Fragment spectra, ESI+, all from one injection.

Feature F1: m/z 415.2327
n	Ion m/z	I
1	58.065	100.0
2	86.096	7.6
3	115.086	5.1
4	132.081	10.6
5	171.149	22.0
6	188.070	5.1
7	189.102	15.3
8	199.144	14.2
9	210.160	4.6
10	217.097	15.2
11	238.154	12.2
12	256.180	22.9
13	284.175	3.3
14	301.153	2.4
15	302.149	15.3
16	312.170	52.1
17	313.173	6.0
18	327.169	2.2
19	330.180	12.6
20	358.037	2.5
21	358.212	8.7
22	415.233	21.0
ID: Level 2: Tentoxin | C22H30N4O4 | [M+H]+ | CC(C)CC1NC(=O)C(C)N(C)C(=O)CNC(=O)C(=Cc2ccccc2)N(C)C1=O Stereochemistry is not determined. Retention 4.5 min.
Fragment ions: 415.233 = C22H31N4O4+ (precursor); 358.212 = C20H28N3O3+ loss of C2H3NO; 330.180 = C18H24N3O3+ loss of C4H7NO; 312.170 = C18H22N3O2+ loss of C4H9NO2; 302.149 = C16H20N3O3+ loss of C6H11NO; 301.153 = C17H21N2O3+ loss of C5H10N2O; 284.175 = C17H22N3O+ loss of C5H9NO3; 256.180 = C16H22N3+ loss of C6H9NO4; 238.154 = C12H20N3O2+ loss of C10H11NO2; 217.097 = C12H13N2O2+ loss of C10H18N2O2; 210.160 = C11H20N3O+; 199.144 = C10H19N2O2+; 189.102 = C11H13N2O+; 188.070 = C11H10NO2+; 171.149 = C9H19N2O+; 132.081 = C9H10N+; 115.086 = C5H11N2O+; 86.096 = C5H12N+; 58.065 = C3H8N+

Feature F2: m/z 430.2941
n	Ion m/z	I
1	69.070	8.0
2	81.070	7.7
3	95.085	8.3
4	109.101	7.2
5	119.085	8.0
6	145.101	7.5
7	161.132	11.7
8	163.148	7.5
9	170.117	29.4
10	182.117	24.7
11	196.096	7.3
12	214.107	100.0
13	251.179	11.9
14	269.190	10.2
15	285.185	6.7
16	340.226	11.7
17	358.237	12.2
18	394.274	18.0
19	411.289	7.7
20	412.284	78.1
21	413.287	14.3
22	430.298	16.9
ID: [M+H]+ of C26H39NO4; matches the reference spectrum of CCC(C)c1c(O)c(C(=O)C2C3C(C)CC(C)CC3C=CC2C2(C)OC2C)c(O)n1C. A positional isomer or stereoisomer could give the same spectrum. Retention 4.7 min.
Fragment ions: 430.298 = C26H40NO4+ (precursor); 412.284 = C26H38NO3+ loss of H2O; 394.274 = C26H36NO2+ loss of 2 H2O; 358.237 = C22H32NO3+ (*C1C=CC2CC(C)CC(C)C2C1C(=O)c1c(O)c(C(C)CC)n(C)c1O); 340.226 = C22H30NO2+ loss of C4H10O2; 285.185 = C19H25O2+ loss of C7H15NO2; 214.107 = C10H16NO4+; 196.096 = C10H14NO3+ (*C(=O)c1c(O)c(C(C)CC)n(C)c1O); 182.117 = C10H16NO2+; 170.117 = C9H16NO2+ (*c1c(O)c(C(C)CC)n(C)c1O); 163.148 = C12H19+; 161.132 = C12H17+; 145.101 = C11H13+; 119.085 = C9H11+; 109.101 = C8H13+; 95.085 = C7H11+; 81.070 = C6H9+; 69.070 = C5H9+

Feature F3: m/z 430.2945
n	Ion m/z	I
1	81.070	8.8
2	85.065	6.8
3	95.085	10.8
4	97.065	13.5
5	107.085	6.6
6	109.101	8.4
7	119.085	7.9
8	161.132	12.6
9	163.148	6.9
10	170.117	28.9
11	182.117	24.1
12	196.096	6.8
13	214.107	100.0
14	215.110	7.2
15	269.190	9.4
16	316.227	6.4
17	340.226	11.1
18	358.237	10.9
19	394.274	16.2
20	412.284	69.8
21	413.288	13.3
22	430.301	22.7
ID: C26H39NO4, [M+H]+, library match (level 2). SMILES CCC(C)c1c(O)c(C(=O)C2C3C(C)CC(C)CC3C=CC2C2(C)OC2C)c(O)n1C. Retention 4.5 min.
Fragment ions: 412.284 = C26H38NO3+ loss of H2O; 394.274 = C26H36NO2+ loss of 2 H2O; 358.237 = C22H32NO3+ (*C1C=CC2CC(C)CC(C)C2C1C(=O)c1c(O)c(C(C)CC)n(C)c1O); 340.226 = C22H30NO2+ loss of C4H10O2; 316.227 = C20H30NO2+ loss of C6H10O2; 214.107 = C10H16NO4+; 196.096 = C10H14NO3+ (*C(=O)c1c(O)c(C(C)CC)n(C)c1O); 182.117 = C10H16NO2+; 170.117 = C9H16NO2+ (*c1c(O)c(C(C)CC)n(C)c1O); 163.148 = C12H19+; 161.132 = C12H17+; 119.085 = C9H11+; 109.101 = C8H13+; 107.085 = C8H11+; 97.065 = C6H9O+; 95.085 = C7H11+; 81.070 = C6H9+

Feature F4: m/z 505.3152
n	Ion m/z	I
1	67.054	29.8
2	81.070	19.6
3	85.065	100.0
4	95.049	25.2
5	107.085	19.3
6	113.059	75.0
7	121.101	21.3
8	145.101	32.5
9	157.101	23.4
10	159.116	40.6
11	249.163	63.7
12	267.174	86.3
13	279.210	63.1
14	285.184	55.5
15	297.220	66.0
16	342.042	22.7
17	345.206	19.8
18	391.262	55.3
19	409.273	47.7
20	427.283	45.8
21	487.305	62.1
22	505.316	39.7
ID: Composition C29H45O7+; not identified further. Retention 4.4 min.
Fragment ions: 505.316 = C29H45O7+ (precursor); 487.305 = C29H43O6+ loss of H2O; 427.283 = C27H39O4+ loss of C2H6O3; 409.273 = C27H37O3+ loss of C2H8O4; 391.262 = C27H35O2+ loss of C2H10O5; 345.206 = C21H29O4+ loss of C8H16O3; 297.220 = C21H29O+; 285.184 = C19H25O2+; 279.210 = C21H27+; 267.174 = C19H23O+; 249.163 = C19H21+; 159.116 = C12H15+; 157.101 = C12H13+; 145.101 = C11H13+; 113.059 = C6H9O2+; 107.085 = C8H11+; 95.049 = C6H7O+; 85.065 = C5H9O+; 81.070 = C6H9+; 67.054 = C5H7+

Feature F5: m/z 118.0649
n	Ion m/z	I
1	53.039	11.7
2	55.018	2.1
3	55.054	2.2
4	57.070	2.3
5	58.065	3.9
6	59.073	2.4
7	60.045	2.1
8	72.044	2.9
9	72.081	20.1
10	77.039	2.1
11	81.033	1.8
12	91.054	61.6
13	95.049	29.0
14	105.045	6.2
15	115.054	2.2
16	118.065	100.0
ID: Composition C8H8N+; not identified further. Retention 4.8 min.
Fragment ions: 118.065 = C8H8N+ (precursor); 91.054 = C7H7+ loss of HCN; 53.039 = C4H5+ loss of C4H3N

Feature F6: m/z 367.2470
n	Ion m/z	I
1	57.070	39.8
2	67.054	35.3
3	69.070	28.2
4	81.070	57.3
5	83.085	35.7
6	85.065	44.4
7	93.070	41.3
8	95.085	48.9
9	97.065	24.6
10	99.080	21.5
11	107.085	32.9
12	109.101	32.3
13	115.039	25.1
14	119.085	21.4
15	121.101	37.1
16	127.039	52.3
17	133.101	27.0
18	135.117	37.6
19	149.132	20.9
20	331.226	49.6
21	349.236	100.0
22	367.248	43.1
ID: Likely formula C21H34O5 ([M+H]+, ion C21H35O5+). Retention 4.6 min.
Possible structures for C21H34O5 [M+H]+ (probability): Isomuronic acid, CC(=O)CCCCCCCCCCCCCC1OC(=O)C(C)=C1C(=O)O: 17%; none of these: 83%
Fragment ions: 367.248 = C21H35O5+ (precursor); 349.236 = C21H33O4+ loss of H2O; 331.226 = C21H31O3+ loss of 2 H2O; 149.132 = C11H17+; 135.117 = C10H15+; 133.101 = C10H13+; 127.039 = C6H7O3+; 119.085 = C9H11+; 115.039 = C5H7O3+; 109.101 = C8H13+; 107.085 = C8H11+; 99.080 = C6H11O+; 97.065 = C6H9O+; 95.085 = C7H11+; 93.070 = C7H9+; 85.065 = C5H9O+; 83.085 = C6H11+; 81.070 = C6H9+; 69.070 = C5H9+; 67.054 = C5H7+; 57.070 = C4H9+

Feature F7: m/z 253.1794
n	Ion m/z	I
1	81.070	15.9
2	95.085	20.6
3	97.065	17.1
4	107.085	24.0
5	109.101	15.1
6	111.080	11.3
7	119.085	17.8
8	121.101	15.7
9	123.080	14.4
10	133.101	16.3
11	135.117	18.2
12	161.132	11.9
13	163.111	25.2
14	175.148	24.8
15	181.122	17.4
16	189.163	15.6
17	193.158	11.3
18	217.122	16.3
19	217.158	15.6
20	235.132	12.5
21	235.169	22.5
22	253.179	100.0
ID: Composition C15H25O3+; not identified further. Retention 4.6 min.
Fragment ions: 253.179 = C15H25O3+ (precursor); 235.169 = C15H23O2+ loss of H2O; 217.158 = C15H21O+ loss of 2 H2O; 193.158 = C13H21O+ loss of C2H4O2; 189.163 = C14H21+ loss of CH2O2 + H2O; 181.122 = C11H17O2+ loss of C4H8O; 175.148 = C13H19+ loss of C2H6O3; 163.111 = C11H15O+ loss of C4H10O2; 161.132 = C12H17+ loss of C3H8O3; 135.117 = C10H15+ loss of C5H10O3; 133.101 = C10H13+ loss of C5H12O3; 123.080 = C8H11O+ loss of C7H14O2; 119.085 = C9H11+ loss of C6H14O3; 111.080 = C7H11O+ loss of C8H14O2; 109.101 = C8H13+ loss of C7H12O3; 107.085 = C8H11+ loss of C7H14O3; 97.065 = C6H9O+ loss of C9H16O2; 95.085 = C7H11+ loss of C8H14O3; 81.070 = C6H9+ loss of C9H16O3

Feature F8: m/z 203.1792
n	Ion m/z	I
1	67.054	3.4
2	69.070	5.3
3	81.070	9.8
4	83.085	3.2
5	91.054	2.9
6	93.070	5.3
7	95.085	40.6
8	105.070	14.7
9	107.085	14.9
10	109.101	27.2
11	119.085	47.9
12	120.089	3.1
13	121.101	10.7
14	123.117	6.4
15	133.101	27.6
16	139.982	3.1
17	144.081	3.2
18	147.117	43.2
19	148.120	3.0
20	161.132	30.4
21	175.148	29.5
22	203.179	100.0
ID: Composition C15H23+; not identified further. Retention 4.9 min.
Fragment ions: 203.179 = C15H23+ (precursor); 175.148 = C13H19+ loss of C2H4; 161.132 = C12H17+ loss of C3H6; 147.117 = C11H15+ loss of C4H8; 133.101 = C10H13+ loss of C5H10; 123.117 = C9H15+ loss of C6H8; 119.085 = C9H11+ loss of C6H12; 109.101 = C8H13+ loss of C7H10; 107.085 = C8H11+ loss of C7H12; 105.070 = C8H9+ loss of C7H14; 95.085 = C7H11+ loss of C8H12; 93.070 = C7H9+ loss of C8H14; 91.054 = C7H7+ loss of C8H16; 83.085 = C6H11+ loss of C9H12; 81.070 = C6H9+ loss of C9H14; 69.070 = C5H9+ loss of C10H14; 67.054 = C5H7+ loss of C10H16

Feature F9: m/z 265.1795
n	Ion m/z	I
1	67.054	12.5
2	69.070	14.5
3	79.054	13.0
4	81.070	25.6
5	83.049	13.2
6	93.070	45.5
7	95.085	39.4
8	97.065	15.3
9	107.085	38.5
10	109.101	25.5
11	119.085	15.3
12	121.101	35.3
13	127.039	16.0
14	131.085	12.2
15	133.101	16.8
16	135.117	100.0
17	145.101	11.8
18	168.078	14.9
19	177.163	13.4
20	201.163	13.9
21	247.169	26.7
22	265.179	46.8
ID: Level 3: related to the [M+H-H2O]+ ion of 5-hydroxyculmorin, CC1(C)C(O)CCC2(C)C3C(O)CC2(C)C(O)C31, with +CO (+27.9949 Da). (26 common, 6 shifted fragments) Ion formula C16H25O3+. The link is tentative. Retention 4.7 min.
Fragment ions: 265.179 = C16H25O3+ (precursor); 247.169 = C16H23O2+ loss of H2O; 201.163 = C15H21+ loss of CH2O2 + H2O; 177.163 = C13H21+ loss of C3H4O3; 145.101 = C11H13+ loss of C5H12O3; 135.117 = C10H15+ loss of C6H10O3; 133.101 = C10H13+ loss of C6H12O3; 131.085 = C10H11+ loss of C6H14O3; 119.085 = C9H11+ loss of C7H14O3; 109.101 = C8H13+ loss of C8H12O3; 107.085 = C8H11+ loss of C8H14O3; 97.065 = C6H9O+ loss of C10H16O2; 95.085 = C7H11+ loss of C9H14O3; 93.070 = C7H9+ loss of C9H16O3; 81.070 = C6H9+ loss of C10H16O3; 79.054 = C6H7+ loss of C10H18O3; 69.070 = C5H9+ loss of C11H16O3; 67.054 = C5H7+ loss of C11H18O3

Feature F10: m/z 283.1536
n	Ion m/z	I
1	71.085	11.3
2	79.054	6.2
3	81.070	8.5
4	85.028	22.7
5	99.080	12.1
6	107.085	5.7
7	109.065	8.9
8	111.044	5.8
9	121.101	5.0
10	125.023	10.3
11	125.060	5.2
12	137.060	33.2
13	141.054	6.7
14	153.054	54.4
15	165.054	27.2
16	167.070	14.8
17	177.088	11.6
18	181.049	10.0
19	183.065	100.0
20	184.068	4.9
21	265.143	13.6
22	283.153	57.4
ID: Composition C15H23O5+; not identified further. Retention 4.4 min.
Fragment ions: 283.153 = C15H23O5+ (precursor); 265.143 = C15H21O4+ loss of H2O; 183.065 = C9H11O4+ loss of C6H12O; 181.049 = C9H9O4+ loss of C6H14O; 167.070 = C9H11O3+ loss of C6H12O2; 165.054 = C9H9O3+ loss of C6H14O2; 153.054 = C8H9O3+ loss of C7H14O2; 141.054 = C7H9O3+ loss of C8H14O2; 137.060 = C8H9O2+ loss of C7H14O3; 125.060 = C7H9O2+ loss of C8H14O3; 125.023 = C6H5O3+ loss of C9H18O2; 111.044 = C6H7O2+ loss of C9H16O3; 109.065 = C7H9O+ loss of C8H14O4; 107.085 = C8H11+ loss of C7H12O5; 99.080 = C6H11O+ loss of C9H12O4; 85.028 = C4H5O2+ loss of C11H18O3; 81.070 = C6H9+; 79.054 = C6H7+; 71.085 = C5H11+

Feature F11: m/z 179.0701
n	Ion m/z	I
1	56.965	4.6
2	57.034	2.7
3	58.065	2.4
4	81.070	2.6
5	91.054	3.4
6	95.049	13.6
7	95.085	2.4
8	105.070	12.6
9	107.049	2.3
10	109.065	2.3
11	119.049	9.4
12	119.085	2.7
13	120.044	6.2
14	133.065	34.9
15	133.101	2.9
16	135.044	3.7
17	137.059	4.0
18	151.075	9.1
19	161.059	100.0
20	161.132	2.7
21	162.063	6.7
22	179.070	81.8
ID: Level 3: related to the [M+H-H2O]+ ion of 3,4-dihydroxyphenylglycol, OCC(O)c1ccc(O)c(O)c1, with +C2H2 (+26.0157 Da). (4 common, 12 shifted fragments) Ion formula C10H11O3+. The formula is firmer than the structure. Retention 4.7 min.
Fragment ions: 179.070 = C10H11O3+ (precursor); 161.059 = C10H9O2+ loss of H2O; 151.075 = C9H11O2+ loss of CO; 137.059 = C8H9O2+ loss of C2H2O; 135.044 = C8H7O2+ loss of C2H4O; 133.065 = C9H9O+ loss of CH2O2; 119.049 = C8H7O+ loss of C2H4O2; 109.065 = C7H9O+ loss of C3H2O2; 107.049 = C7H7O+ loss of C3H4O2; 105.070 = C8H9+ loss of C2H2O3; 95.085 = C7H11+ loss of C3O3; 95.049 = C6H7O+ loss of C4H4O2; 81.070 = C6H9+ loss of C4H2O3

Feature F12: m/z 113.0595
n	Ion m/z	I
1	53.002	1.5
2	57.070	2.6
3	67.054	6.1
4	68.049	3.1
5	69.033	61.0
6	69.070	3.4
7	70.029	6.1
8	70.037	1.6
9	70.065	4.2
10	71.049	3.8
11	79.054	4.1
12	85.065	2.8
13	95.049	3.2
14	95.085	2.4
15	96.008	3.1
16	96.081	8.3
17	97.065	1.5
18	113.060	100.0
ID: Composition C6H9O2+; not identified further. Retention 4.8 min.
Possible structures for C6H10O3 [M+H-H2O]+ (probability): (Hydroxyethyl)methacrylate, C=C(C)C(=O)OCCO: 39%; none of these: 61%
Fragment ions: 113.060 = C6H9O2+ (precursor); 95.049 = C6H7O+ loss of H2O; 85.065 = C5H9O+ loss of CO; 71.049 = C4H7O+ loss of C2H2O; 69.070 = C5H9+ loss of CO2; 69.033 = C4H5O+ loss of C2H4O; 67.054 = C5H7+ loss of CH2O2; 57.070 = C4H9+ loss of C2O2

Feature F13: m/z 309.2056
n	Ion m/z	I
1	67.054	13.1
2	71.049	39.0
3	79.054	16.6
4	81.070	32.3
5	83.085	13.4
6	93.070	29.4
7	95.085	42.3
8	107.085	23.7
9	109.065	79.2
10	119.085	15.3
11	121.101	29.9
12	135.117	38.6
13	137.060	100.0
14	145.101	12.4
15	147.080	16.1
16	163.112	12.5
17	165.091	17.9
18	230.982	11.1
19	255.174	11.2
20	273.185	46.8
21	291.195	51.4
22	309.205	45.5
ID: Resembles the [M+H-2H2O]+ spectrum of FA 18:2;O3 (m/z 293.2111); the precursor differs by +O. (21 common, 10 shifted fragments) That gives C18H29O4+. The formula is firmer than the structure. Retention 4.7 min.
Fragment ions: 309.205 = C18H29O4+ (precursor); 291.195 = C18H27O3+ loss of H2O; 273.185 = C18H25O2+ loss of 2 H2O; 255.174 = C18H23O+ loss of 3 H2O; 165.091 = C10H13O2+ loss of C8H16O2; 163.112 = C11H15O+ loss of C7H14O3; 147.080 = C10H11O+ loss of C8H18O3; 145.101 = C11H13+ loss of C7H16O4; 137.060 = C8H9O2+ loss of C10H20O2; 135.117 = C10H15+ loss of C8H14O4; 119.085 = C9H11+ loss of C9H18O4; 109.065 = C7H9O+; 107.085 = C8H11+; 95.085 = C7H11+; 93.070 = C7H9+; 83.085 = C6H11+; 81.070 = C6H9+; 79.054 = C6H7+; 71.049 = C4H7O+; 67.054 = C5H7+

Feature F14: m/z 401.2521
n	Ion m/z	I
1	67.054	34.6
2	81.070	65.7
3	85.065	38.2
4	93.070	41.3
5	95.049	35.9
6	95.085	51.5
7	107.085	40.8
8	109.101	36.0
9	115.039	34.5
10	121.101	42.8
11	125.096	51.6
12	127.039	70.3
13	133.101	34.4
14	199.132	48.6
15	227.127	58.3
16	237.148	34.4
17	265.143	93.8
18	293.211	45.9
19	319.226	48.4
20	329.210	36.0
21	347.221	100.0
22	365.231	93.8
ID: Likely formula C21H36O7 ([M+H]+, ion C21H37O7+). Retention 4.6 min.
Fragment ions: 365.231 = C21H33O5+ loss of 2 H2O; 347.221 = C21H31O4+ loss of 3 H2O; 329.210 = C21H29O3+ loss of H8O4; 319.226 = C20H31O3+ loss of CH6O4; 293.211 = C18H29O3+ loss of C3H8O4; 237.148 = C14H21O3+ loss of C7H16O4; 227.127 = C12H19O4+ loss of C9H18O3; 199.132 = C11H19O3+; 133.101 = C10H13+; 127.039 = C6H7O3+; 125.096 = C8H13O+; 115.039 = C5H7O3+; 109.101 = C8H13+; 107.085 = C8H11+; 95.085 = C7H11+; 95.049 = C6H7O+; 93.070 = C7H9+; 85.065 = C5H9O+; 81.070 = C6H9+; 67.054 = C5H7+

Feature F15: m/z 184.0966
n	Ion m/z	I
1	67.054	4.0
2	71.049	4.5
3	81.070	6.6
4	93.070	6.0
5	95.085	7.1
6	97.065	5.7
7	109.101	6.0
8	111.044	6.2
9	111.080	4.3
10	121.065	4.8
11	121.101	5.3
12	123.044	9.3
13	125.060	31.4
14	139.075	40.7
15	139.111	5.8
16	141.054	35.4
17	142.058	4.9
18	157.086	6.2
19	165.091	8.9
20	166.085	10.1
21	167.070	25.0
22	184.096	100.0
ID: Likely formula C9H13NO3 ([M+H]+, ion C9H14NO3+). Retention 4.7 min.
Possible structures for C9H13NO3 [M+H]+ (probability): 3-Aipta, CC(=O)C1=C(O)C(C(C)C)NC1=O: 19%; none of these: 81%
Fragment ions: 184.096 = C9H14NO3+ (precursor); 167.070 = C9H11O3+ loss of NH3; 166.085 = C9H12NO2+ loss of H2O; 157.086 = C8H13O3+ loss of HCN; 141.054 = C7H9O3+ loss of C2H5N; 139.075 = C8H11O2+ loss of CH3NO; 125.060 = C7H9O2+ loss of C2H5NO; 123.044 = C7H7O2+ loss of C2H7NO; 121.065 = C8H9O+ loss of CH5NO2; 111.080 = C7H11O+ loss of C2H3NO2; 111.044 = C6H7O2+ loss of C3H7NO; 109.101 = C8H13+ loss of CHNO3; 97.065 = C6H9O+ loss of C3H5NO2; 95.085 = C7H11+ loss of C2H3NO3; 93.070 = C7H9+ loss of C2H5NO3; 81.070 = C6H9+ loss of C3H5NO3; 71.049 = C4H7O+ loss of C5H7NO2; 67.054 = C5H7+ loss of C4H7NO3

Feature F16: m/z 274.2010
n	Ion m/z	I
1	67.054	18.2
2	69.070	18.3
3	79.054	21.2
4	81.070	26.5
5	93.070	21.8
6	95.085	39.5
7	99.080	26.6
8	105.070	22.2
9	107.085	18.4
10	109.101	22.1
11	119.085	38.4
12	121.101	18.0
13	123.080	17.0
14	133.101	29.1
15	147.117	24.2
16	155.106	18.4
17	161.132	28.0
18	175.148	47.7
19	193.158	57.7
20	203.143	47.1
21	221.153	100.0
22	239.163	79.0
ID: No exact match. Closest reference: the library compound, NC(CCCCCC(=O)O)CCCCC(=O)O ([M+H]+ 246.1700), shifted by +28.0313 (+C2H4). 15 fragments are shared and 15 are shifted. Formula C14H27NO4, [M+H]+. Treat the relationship as a lead only. Retention 4.4 min.
Fragment ions: 239.163 = C14H23O3+ loss of H2O + NH3; 221.153 = C14H21O2+ loss of 2 H2O + NH3; 203.143 = C14H19O+ loss of H9NO3; 193.158 = C13H21O+ loss of CH7NO3; 175.148 = C13H19+ loss of CH9NO4; 161.132 = C12H17+ loss of C2H11NO4; 155.106 = C9H15O2+ loss of C5H13NO2; 147.117 = C11H15+ loss of C3H13NO4; 133.101 = C10H13+ loss of C4H15NO4; 123.080 = C8H11O+ loss of C6H17NO3; 119.085 = C9H11+ loss of C5H17NO4; 109.101 = C8H13+ loss of C6H15NO4; 107.085 = C8H11+ loss of C6H17NO4; 105.070 = C8H9+ loss of C6H19NO4; 99.080 = C6H11O+ loss of C8H17NO3; 95.085 = C7H11+ loss of C7H17NO4; 93.070 = C7H9+ loss of C7H19NO4; 81.070 = C6H9+ loss of C8H19NO4; 79.054 = C6H7+ loss of C8H21NO4; 69.070 = C5H9+; 67.054 = C5H7+

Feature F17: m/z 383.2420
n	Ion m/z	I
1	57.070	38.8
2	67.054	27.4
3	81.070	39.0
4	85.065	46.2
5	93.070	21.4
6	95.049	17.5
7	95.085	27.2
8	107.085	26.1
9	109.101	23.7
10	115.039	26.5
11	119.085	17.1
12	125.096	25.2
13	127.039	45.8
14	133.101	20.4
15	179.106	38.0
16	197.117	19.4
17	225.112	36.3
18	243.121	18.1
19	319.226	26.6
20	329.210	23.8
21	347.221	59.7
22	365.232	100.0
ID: Composition C21H35O6+; not identified further. Retention 4.8 min.
Fragment ions: 365.232 = C21H33O5+ loss of H2O; 347.221 = C21H31O4+ loss of 2 H2O; 329.210 = C21H29O3+ loss of 3 H2O; 319.226 = C20H31O3+ loss of CH2O2 + H2O; 225.112 = C12H17O4+ loss of C9H18O2; 197.117 = C11H17O3+ loss of C10H18O3; 179.106 = C11H15O2+; 133.101 = C10H13+; 127.039 = C6H7O3+; 125.096 = C8H13O+; 119.085 = C9H11+; 115.039 = C5H7O3+; 109.101 = C8H13+; 107.085 = C8H11+; 95.085 = C7H11+; 95.049 = C6H7O+; 93.070 = C7H9+; 85.065 = C5H9O+; 81.070 = C6H9+; 67.054 = C5H7+; 57.070 = C4H9+

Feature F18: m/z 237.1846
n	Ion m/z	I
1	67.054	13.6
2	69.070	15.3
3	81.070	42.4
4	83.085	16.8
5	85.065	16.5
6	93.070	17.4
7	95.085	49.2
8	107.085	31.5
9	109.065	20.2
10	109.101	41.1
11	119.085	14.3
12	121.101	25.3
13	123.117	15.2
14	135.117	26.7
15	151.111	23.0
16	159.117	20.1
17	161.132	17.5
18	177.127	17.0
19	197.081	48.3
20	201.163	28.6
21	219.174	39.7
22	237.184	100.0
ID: Composition C15H25O2+; not identified further. Retention 4.6 min.
Fragment ions: 237.184 = C15H25O2+ (precursor); 219.174 = C15H23O+ loss of H2O; 201.163 = C15H21+ loss of 2 H2O; 177.127 = C12H17O+ loss of C3H8O; 161.132 = C12H17+ loss of C3H8O2; 159.117 = C12H15+ loss of C3H10O2; 151.111 = C10H15O+ loss of C5H10O; 135.117 = C10H15+ loss of C5H10O2; 123.117 = C9H15+ loss of C6H10O2; 119.085 = C9H11+ loss of C6H14O2; 109.101 = C8H13+ loss of C7H12O2; 109.065 = C7H9O+ loss of C8H16O; 107.085 = C8H11+ loss of C7H14O2; 95.085 = C7H11+ loss of C8H14O2; 93.070 = C7H9+ loss of C8H16O2; 85.065 = C5H9O+ loss of C10H16O; 83.085 = C6H11+ loss of C9H14O2; 81.070 = C6H9+ loss of C9H16O2; 69.070 = C5H9+ loss of C10H16O2; 67.054 = C5H7+ loss of C10H18O2

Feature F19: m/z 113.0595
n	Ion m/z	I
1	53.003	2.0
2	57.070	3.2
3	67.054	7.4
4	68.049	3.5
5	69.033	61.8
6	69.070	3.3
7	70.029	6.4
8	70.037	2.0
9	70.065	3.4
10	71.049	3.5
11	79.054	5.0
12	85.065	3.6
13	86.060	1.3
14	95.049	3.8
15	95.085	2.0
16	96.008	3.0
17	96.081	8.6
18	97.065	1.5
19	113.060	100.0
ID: Composition C6H9O2+; not identified further. Retention 4.5 min.
Possible structures for C6H10O3 [M+H-H2O]+ (probability): (Hydroxyethyl)methacrylate, C=C(C)C(=O)OCCO: 39%; none of these: 61%
Fragment ions: 113.060 = C6H9O2+ (precursor); 95.049 = C6H7O+ loss of H2O; 85.065 = C5H9O+ loss of CO; 71.049 = C4H7O+ loss of C2H2O; 69.070 = C5H9+ loss of CO2; 69.033 = C4H5O+ loss of C2H4O; 67.054 = C5H7+ loss of CH2O2; 57.070 = C4H9+ loss of C2O2

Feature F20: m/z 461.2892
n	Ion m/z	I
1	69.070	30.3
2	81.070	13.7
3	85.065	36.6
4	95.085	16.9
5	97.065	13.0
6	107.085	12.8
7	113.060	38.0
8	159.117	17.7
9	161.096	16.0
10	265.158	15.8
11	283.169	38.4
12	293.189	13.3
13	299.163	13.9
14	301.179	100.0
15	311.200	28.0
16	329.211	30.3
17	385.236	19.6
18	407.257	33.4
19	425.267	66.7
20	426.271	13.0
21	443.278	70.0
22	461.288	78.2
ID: Composition C27H41O6+; not identified further. Retention 4.8 min.
Fragment ions: 461.288 = C27H41O6+ (precursor); 443.278 = C27H39O5+ loss of H2O; 425.267 = C27H37O4+ loss of 2 H2O; 407.257 = C27H35O3+ loss of 3 H2O; 385.236 = C24H33O4+ loss of C3H8O2; 329.211 = C21H29O3+ loss of C6H12O3; 311.200 = C21H27O2+ loss of C6H14O4; 301.179 = C19H25O3+ loss of C8H16O3; 299.163 = C19H23O3+ loss of C8H18O3; 283.169 = C19H23O2+ loss of C8H18O4; 161.096 = C11H13O+; 159.117 = C12H15+; 113.060 = C6H9O2+; 107.085 = C8H11+; 97.065 = C6H9O+; 95.085 = C7H11+; 85.065 = C5H9O+; 81.070 = C6H9+; 69.070 = C5H9+

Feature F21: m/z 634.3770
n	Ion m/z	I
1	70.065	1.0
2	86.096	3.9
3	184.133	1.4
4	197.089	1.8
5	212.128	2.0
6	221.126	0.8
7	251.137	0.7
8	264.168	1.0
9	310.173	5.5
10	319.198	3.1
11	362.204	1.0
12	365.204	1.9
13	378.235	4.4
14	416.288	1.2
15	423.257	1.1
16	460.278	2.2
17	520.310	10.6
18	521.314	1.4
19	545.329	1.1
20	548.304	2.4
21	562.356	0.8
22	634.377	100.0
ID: Likely formula C30H53N5O8 ([M+Na]+, ion C30H53N5NaO8+). Class: Peptidomimetics. Retention 4.4 min.
Fragment ions: 634.377 = C30H53N5NaO8+ (precursor); 562.356 = C27H49N5NaO6+ loss of C3H4O2; 548.304 = C25H43N5NaO7+ loss of C5H10O; 545.329 = C27H46N4NaO6+ loss of C3H7NO2; 520.310 = C24H43N5NaO6+ loss of C6H10O2; 460.278 = C23H39N3NaO5+ loss of C7H14N2O3; 423.257 = C19H36N4NaO5+; 365.204 = C17H30N2NaO5+; 362.204 = C17H29N3NaO4+; 319.198 = C16H28N2NaO3+; 310.173 = C13H25N3NaO4+; 264.168 = C12H23N3NaO2+; 221.126 = C10H18N2NaO2+; 212.128 = C11H18NO3+; 197.089 = C7H14N2NaO3+; 184.133 = C10H18NO2+; 86.096 = C5H12N+; 70.065 = C4H8N+

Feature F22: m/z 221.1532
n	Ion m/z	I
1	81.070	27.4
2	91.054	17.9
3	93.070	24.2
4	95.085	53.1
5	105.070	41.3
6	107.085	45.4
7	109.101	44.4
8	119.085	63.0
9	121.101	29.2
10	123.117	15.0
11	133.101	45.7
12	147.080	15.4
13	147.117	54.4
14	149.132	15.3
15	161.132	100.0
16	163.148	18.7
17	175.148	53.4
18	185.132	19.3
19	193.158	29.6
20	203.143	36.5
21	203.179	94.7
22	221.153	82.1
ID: Composition C14H21O2+; not identified further. Retention 4.6 min.
Possible structures (probability): 1-oxacyclopentadeca-7,10,13-trien-2-one, O=C1CCCCC=CCC=CCC=CCO1 as [M+H]+: 6%; 1a,1b-dihomo-jasmonic acid, CCC=CCC1C(=O)CCC1CCCC(=O)O as [M+H-H2O]+: 6%; C=C1CCC=C(C)CCC2CC(=O)OCC12 as [M+H]+: 3%; none of these: 85%
Fragment ions: 221.153 = C14H21O2+ (precursor); 203.143 = C14H19O+ loss of H2O; 193.158 = C13H21O+ loss of CO; 185.132 = C14H17+ loss of 2 H2O; 175.148 = C13H19+ loss of CH2O2; 163.148 = C12H19+ loss of C2H2O2; 161.132 = C12H17+ loss of C2H4O2; 149.132 = C11H17+ loss of C3H4O2; 147.117 = C11H15+ loss of C3H6O2; 147.080 = C10H11O+ loss of C4H10O; 133.101 = C10H13+ loss of C4H8O2; 123.117 = C9H15+ loss of C5H6O2; 119.085 = C9H11+ loss of C5H10O2; 109.101 = C8H13+ loss of C6H8O2; 107.085 = C8H11+ loss of C6H10O2; 105.070 = C8H9+ loss of C6H12O2; 95.085 = C7H11+ loss of C7H10O2; 93.070 = C7H9+ loss of C7H12O2; 91.054 = C7H7+ loss of C7H14O2; 81.070 = C6H9+ loss of C8H12O2

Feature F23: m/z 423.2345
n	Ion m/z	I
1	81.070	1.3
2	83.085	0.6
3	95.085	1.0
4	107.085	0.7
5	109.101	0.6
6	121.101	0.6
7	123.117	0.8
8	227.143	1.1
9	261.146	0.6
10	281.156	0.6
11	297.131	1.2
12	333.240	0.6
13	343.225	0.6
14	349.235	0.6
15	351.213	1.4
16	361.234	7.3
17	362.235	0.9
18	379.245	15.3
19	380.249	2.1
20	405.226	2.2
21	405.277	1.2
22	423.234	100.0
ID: Likely formula C21H36O7 ([M+Na]+, ion C21H36NaO7+). Retention 4.8 min.
Fragment ions: 423.234 = C21H36NaO7+ (precursor); 379.245 = C20H36NaO5+ loss of CO2; 361.234 = C20H34NaO4+ loss of CH2O3; 351.213 = C18H32NaO5+ loss of C3H4O2; 349.235 = C19H34NaO4+ loss of C2H2O3; 343.225 = C20H32NaO3+ loss of CH4O4; 333.240 = C19H34NaO3+ loss of C2H2O4; 297.131 = C13H22NaO6+ loss of C8H14O; 261.146 = C14H22NaO3+ loss of C7H14O4; 227.143 = C16H19O+ loss of C5H17NaO6; 123.117 = C9H15+; 109.101 = C8H13+; 107.085 = C8H11+; 95.085 = C7H11+; 83.085 = C6H11+; 81.070 = C6H9+

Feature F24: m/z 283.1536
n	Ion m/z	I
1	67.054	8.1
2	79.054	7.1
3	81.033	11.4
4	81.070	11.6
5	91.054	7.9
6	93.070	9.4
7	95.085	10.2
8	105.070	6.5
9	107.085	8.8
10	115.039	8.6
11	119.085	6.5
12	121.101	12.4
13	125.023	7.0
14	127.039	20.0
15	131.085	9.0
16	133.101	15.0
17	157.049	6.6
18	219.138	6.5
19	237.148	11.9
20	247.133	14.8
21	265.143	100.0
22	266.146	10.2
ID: Likely formula C15H22O5 ([M+H]+, ion C15H23O5+). Retention 4.6 min.
Possible structures for C15H22O5 [M+H]+ (probability): artemisinin, CC1CCC2C(C)C(=O)OC3OC4(C)CCC1C32OO4: 16%; none of these: 84%
Fragment ions: 265.143 = C15H21O4+ loss of H2O; 247.133 = C15H19O3+ loss of 2 H2O; 237.148 = C14H21O3+ loss of CH2O2; 219.138 = C14H19O2+ loss of CH2O2 + H2O; 157.049 = C7H9O4+ loss of C8H14O; 133.101 = C10H13+ loss of C5H10O5; 131.085 = C10H11+ loss of C5H12O5; 127.039 = C6H7O3+ loss of C9H16O2; 125.023 = C6H5O3+ loss of C9H18O2; 119.085 = C9H11+ loss of C6H12O5; 115.039 = C5H7O3+ loss of C10H16O2; 107.085 = C8H11+ loss of C7H12O5; 105.070 = C8H9+ loss of C7H14O5; 95.085 = C7H11+ loss of C8H12O5; 93.070 = C7H9+ loss of C8H14O5; 91.054 = C7H7+ loss of C8H16O5; 81.070 = C6H9+; 81.033 = C5H5O+; 79.054 = C6H7+; 67.054 = C5H7+

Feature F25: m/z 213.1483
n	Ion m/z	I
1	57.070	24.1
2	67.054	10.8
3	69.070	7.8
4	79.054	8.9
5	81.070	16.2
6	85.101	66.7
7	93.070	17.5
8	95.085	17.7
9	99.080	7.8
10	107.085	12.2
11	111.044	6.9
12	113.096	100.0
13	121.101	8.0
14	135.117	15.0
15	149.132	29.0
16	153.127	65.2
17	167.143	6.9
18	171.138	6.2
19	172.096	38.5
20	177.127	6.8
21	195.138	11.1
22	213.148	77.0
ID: Composition C12H21O3+; not identified further. Retention 4.4 min.
Fragment ions: 213.148 = C12H21O3+ (precursor); 195.138 = C12H19O2+ loss of H2O; 177.127 = C12H17O+ loss of 2 H2O; 171.138 = C10H19O2+ loss of C2H2O; 167.143 = C11H19O+ loss of CH2O2; 153.127 = C10H17O+ loss of C2H4O2; 149.132 = C11H17+ loss of CH2O2 + H2O; 135.117 = C10H15+ loss of C2H6O3; 113.096 = C7H13O+ loss of C5H8O2; 111.044 = C6H7O2+ loss of C6H14O; 107.085 = C8H11+ loss of C4H10O3; 99.080 = C6H11O+ loss of C6H10O2; 95.085 = C7H11+ loss of C5H10O3; 93.070 = C7H9+ loss of C5H12O3; 85.101 = C6H13+ loss of C6H8O3; 81.070 = C6H9+ loss of C6H12O3; 79.054 = C6H7+ loss of C6H14O3; 69.070 = C5H9+ loss of C7H12O3; 67.054 = C5H7+ loss of C7H14O3; 57.070 = C4H9+ loss of C8H12O3

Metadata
Organism: Alternaria
Instrument: Q Exactive
Time: 3 weeks
Extract: ethyl acetate
Method: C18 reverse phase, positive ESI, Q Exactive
Material: fungal culture extract
Project: Chemical and Genetic Fungal Diversity
Accession: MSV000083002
